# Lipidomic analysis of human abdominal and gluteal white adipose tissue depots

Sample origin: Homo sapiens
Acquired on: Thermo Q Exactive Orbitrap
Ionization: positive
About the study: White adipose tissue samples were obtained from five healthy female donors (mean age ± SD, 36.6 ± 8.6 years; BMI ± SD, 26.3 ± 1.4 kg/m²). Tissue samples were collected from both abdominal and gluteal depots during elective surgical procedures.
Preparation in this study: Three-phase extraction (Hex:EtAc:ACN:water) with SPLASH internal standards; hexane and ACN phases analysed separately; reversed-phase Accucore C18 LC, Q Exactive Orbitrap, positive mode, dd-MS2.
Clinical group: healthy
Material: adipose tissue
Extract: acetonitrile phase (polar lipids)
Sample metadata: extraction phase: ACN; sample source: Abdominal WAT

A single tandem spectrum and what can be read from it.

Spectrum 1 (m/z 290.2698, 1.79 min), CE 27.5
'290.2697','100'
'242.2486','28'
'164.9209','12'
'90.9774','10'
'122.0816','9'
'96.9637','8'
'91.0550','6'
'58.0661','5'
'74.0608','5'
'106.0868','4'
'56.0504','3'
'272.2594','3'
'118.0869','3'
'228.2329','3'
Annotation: The ion is C16H36NO3+. Class: Organonitrogen compounds.
Possible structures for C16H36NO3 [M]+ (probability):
- 0.30 dodecyl-hydroxy-bis(2-hydroxyethyl)azanium, CCCCCCCCCCCC[N+](O)(CCO)CCO
- 0.70 other
Peak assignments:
- 290.2697 C16H36NO3+ (precursor)
- 272.2594 C16H34NO2+ (loss of H2O)
- 242.2486 C15H32NO+ (loss of CH4O2)
- 228.2329 C14H30NO+ (loss of C2H6O2)
- 122.0816 C4H12NO3+ (loss of C12H24)
- 118.0869 C5H12NO2+ (loss of C11H24O)
- 106.0868 C4H12NO2+ (loss of C12H24O)
- 91.0550 C7H7+ (loss of C9H29NO3)
- 74.0608 C3H8NO+
- 58.0661 C3H8N+
- 56.0504 C3H6N+
